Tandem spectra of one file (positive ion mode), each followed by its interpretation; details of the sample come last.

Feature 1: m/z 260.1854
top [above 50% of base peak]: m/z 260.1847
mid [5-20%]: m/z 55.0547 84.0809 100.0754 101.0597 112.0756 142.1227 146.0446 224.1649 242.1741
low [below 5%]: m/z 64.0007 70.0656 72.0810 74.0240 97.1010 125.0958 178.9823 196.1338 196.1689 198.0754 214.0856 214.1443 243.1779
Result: The ion is C13H26NO4+. Retention 135 s.
Peak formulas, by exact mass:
  55.0547 C4H7+
  70.0656 C4H8N+
  72.0810 C4H10N+
  74.0240 C2H4NO2+
  84.0809 C5H10N+
  97.1010 C7H13+
  100.0754 C5H10NO+
  101.0597 C5H9O2+
  112.0756 C6H10NO+
  125.0958 C8H13O+
  142.1227 C8H16NO+
  146.0446 C5H8NO4+
  196.1338 C11H18NO2+ loss of C2H8O2
  196.1689 C12H22NO+ loss of CH2O2 + H2O
  214.1443 C11H20NO3+ loss of C2H6O
  224.1649 C13H22NO2+ loss of 2 H2O
  242.1741 C13H24NO3+ loss of H2O
  260.1847 precursor

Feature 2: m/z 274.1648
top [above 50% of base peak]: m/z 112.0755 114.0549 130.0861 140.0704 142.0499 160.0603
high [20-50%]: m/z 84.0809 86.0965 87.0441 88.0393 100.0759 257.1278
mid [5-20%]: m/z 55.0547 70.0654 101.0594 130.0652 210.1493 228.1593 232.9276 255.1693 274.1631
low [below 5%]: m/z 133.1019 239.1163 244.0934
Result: Best ion formula, uncertain: C13H24NO5+. Retention 149 s.
Peak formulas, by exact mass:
  55.0547 C4H7+
  70.0654 C4H8N+
  84.0809 C5H10N+
  86.0965 C5H12N+
  87.0441 C4H7O2+
  88.0393 C3H6NO2+
  100.0759 C5H10NO+
  101.0594 C5H9O2+
  112.0755 C6H10NO+
  114.0549 C5H8NO2+
  130.0652 C9H8N+
  130.0861 C6H12NO2+
  133.1019 C10H13+
  140.0704 C7H10NO2+
  142.0499 C6H8NO3+
  160.0603 C6H10NO4+
  210.1493 C12H20NO2+ loss of CH2O2 + H2O
  228.1593 C12H22NO3+ loss of CH2O2
  274.1631 precursor

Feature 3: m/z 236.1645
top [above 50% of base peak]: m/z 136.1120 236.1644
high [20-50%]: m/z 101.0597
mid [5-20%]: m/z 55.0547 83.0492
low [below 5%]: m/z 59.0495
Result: The ion is C14H22NO2+. Retention 148 s.
Peak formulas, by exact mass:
  55.0547 C4H7+
  59.0495 C3H7O+
  83.0492 C5H7O+
  101.0597 C5H9O2+
  136.1120 C9H14N+
  236.1644 precursor

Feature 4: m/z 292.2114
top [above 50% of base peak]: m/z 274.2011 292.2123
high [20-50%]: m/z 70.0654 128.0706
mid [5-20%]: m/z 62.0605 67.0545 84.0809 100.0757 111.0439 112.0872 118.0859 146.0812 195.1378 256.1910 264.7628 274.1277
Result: Ion C14H30NO5+, likely [M+H]+ of C14H29NO5; structure open. Retention 140 s.
Peak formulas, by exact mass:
  62.0605 C2H8NO+
  67.0545 C5H7+
  70.0654 C4H8N+
  84.0809 C5H10N+
  100.0757 C5H10NO+
  111.0439 C6H7O2+
  118.0859 C5H12NO2+
  128.0706 C6H10NO2+
  146.0812 C6H12NO3+
  195.1378 C12H19O2+ loss of C2H11NO3
  256.1910 C14H26NO3+ loss of 2 H2O
  274.2011 C14H28NO4+ loss of H2O
  292.2123 precursor

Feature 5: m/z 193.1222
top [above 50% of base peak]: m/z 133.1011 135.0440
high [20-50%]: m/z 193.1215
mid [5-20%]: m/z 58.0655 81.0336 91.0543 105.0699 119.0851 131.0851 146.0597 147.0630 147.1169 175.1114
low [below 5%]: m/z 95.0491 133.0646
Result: The ion is C12H17O2+. Retention 148 s.
Peak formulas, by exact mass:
  81.0336 C5H5O+
  91.0543 C7H7+
  95.0491 C6H7O+ loss of C6H10O
  105.0699 C8H9+ loss of C4H8O2
  119.0851 C9H11+ loss of C3H6O2
  131.0851 C10H11+ loss of C2H6O2
  133.0646 C9H9O+ loss of C3H8O
  133.1011 C10H13+ loss of C2H4O2
  135.0440 C8H7O2+ loss of C4H10
  147.1169 C11H15+ loss of CH2O2
  175.1114 C12H15O+ loss of H2O
  193.1215 precursor

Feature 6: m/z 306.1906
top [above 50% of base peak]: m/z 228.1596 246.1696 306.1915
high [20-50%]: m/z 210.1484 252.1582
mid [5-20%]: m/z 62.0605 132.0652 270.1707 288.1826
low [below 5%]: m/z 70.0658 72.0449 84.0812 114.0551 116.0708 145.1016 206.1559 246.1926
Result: Ion C14H28NO6+, likely [M+H]+ of C14H27NO6; structure open. Retention 134 s.
Peak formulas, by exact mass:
  62.0605 C2H8NO+
  70.0658 C4H8N+
  72.0449 C3H6NO+
  84.0812 C5H10N+
  114.0551 C5H8NO2+
  116.0708 C5H10NO2+
  132.0652 C5H10NO3+
  145.1016 C11H13+
  210.1484 C12H20NO2+ loss of C2H8O4
  228.1596 C12H22NO3+ loss of C2H6O3
  246.1696 C12H24NO4+ loss of C2H4O2
  252.1582 C14H22NO3+ loss of 3 H2O
  270.1707 C14H24NO4+ loss of 2 H2O
  306.1915 precursor

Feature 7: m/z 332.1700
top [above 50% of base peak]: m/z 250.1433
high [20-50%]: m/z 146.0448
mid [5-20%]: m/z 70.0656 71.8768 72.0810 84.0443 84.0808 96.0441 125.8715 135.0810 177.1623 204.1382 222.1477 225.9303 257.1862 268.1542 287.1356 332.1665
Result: Ion C15H26NO7+, likely [M+H]+ of C15H25NO7; structure open. Class: Carboxylic acids and derivatives. Retention 140 s.
Peak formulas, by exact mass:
  70.0656 C4H8N+
  72.0810 C4H10N+
  84.0443 C4H6NO+
  84.0808 C5H10N+
  96.0441 C5H6NO+
  135.0810 C9H11O+
  146.0448 C5H8NO4+
  204.1382 C13H18NO+
  250.1433 C14H20NO3+ loss of CH6O4
  268.1542 C14H22NO4+ loss of CH2O2 + H2O
  332.1665 precursor

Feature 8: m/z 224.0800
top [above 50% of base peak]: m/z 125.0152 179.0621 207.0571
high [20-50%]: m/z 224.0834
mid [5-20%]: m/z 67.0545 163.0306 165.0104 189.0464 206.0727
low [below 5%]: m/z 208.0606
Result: Not annotated. Retention 147 s.

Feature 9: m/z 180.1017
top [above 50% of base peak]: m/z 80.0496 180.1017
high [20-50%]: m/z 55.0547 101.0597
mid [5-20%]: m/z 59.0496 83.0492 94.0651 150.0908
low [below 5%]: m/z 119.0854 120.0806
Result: The ion is C10H14NO2+. Retention 140 s.
Peak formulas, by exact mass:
  55.0547 C4H7+
  59.0496 C3H7O+
  80.0496 C5H6N+
  83.0492 C5H7O+ loss of C5H7NO
  94.0651 C6H8N+ loss of C4H6O2
  101.0597 C5H9O2+ loss of C5H5N
  119.0854 C9H11+ loss of CH3NO2
  120.0806 C8H10N+ loss of C2H4O2
  150.0908 C9H12NO+ loss of CH2O
  180.1017 precursor
Structure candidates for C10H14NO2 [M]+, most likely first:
  carboxybutylpyridinium, O=C(O)CCCC[n+]1ccccc1: 0.29
  something else: 0.71

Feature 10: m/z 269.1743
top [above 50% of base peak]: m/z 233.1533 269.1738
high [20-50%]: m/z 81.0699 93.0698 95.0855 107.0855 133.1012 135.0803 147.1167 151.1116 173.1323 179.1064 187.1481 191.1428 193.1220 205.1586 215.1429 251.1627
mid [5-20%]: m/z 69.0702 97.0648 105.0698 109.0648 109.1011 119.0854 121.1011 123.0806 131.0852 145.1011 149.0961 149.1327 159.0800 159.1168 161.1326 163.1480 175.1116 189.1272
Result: Ion C15H25O4+, likely [M+H]+ of C15H24O4; structure open. Retention 142 s.
Peak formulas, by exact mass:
  69.0702 C5H9+
  81.0699 C6H9+
  93.0698 C7H9+
  95.0855 C7H11+
  97.0648 C6H9O+
  105.0698 C8H9+
  107.0855 C8H11+
  109.0648 C7H9O+
  109.1011 C8H13+
  119.0854 C9H11+
  121.1011 C9H13+
  123.0806 C8H11O+
  131.0852 C10H11+
  133.1012 C10H13+
  135.0803 C9H11O+
  145.1011 C11H13+
  147.1167 C11H15+
  149.0961 C10H13O+
  149.1327 C11H17+
  151.1116 C10H15O+
  159.1168 C12H15+
  161.1326 C12H17+
  163.1480 C12H19+
  173.1323 C13H17+ loss of C2H8O4
  175.1116 C12H15O+ loss of C3H10O3
  179.1064 C11H15O2+ loss of C4H10O2
  187.1481 C14H19+ loss of CH6O4
  189.1272 C13H17O+ loss of C2H8O3
  191.1428 C13H19O+ loss of C2H6O3
  193.1220 C12H17O2+ loss of C3H8O2
  205.1586 C14H21O+ loss of CH2O2 + H2O
  215.1429 C15H19O+ loss of 3 H2O
  233.1533 C15H21O2+ loss of 2 H2O
  269.1738 precursor
Structure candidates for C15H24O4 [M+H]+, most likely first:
  Deoxydihydro-artemisinin, CC1CCC2C(C)C(O)OC3OC4(C)CCC1C32O4: 0.08
  CC1CCC2C(C)COC3OC4(C)CCC1C32OO4: 0.03
  something else: 0.89

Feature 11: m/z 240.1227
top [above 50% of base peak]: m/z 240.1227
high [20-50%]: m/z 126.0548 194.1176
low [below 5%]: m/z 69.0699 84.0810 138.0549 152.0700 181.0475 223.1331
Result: Ion C12H18NO4+, likely [M+H]+ of C12H17NO4; structure open. Class: Carboxylic acids and derivatives. Retention 143 s.
Peak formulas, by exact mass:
  69.0699 C5H9+
  84.0810 C5H10N+
  126.0548 C6H8NO2+
  138.0549 C7H8NO2+
  152.0700 C8H10NO2+ loss of C4H8O2
  194.1176 C11H16NO2+ loss of CH2O2
  240.1227 precursor

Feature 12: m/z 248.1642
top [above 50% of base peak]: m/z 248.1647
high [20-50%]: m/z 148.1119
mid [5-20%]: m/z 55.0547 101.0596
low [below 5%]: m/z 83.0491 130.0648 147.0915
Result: The ion is C15H22NO2+. Retention 145 s.
Peak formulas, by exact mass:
  55.0547 C4H7+
  83.0491 C5H7O+
  101.0596 C5H9O2+
  130.0648 C9H8N+
  148.1119 C10H14N+
  248.1647 precursor

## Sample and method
Species: Mus musculus
MS platform: Q Exactive
Method: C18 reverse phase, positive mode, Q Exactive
Strain: C57BL/6N
Material: stool
Extract: methanol-water (1:1)
Treatment: MV
Time: surgery
Sleep: ad libitum
Latitude and longitude as deposited: 42.06 N, 87.67 W
Study: ONR Primary - Stool
Tags: sleep, GNPS, ONR, Stool, Metabolomics
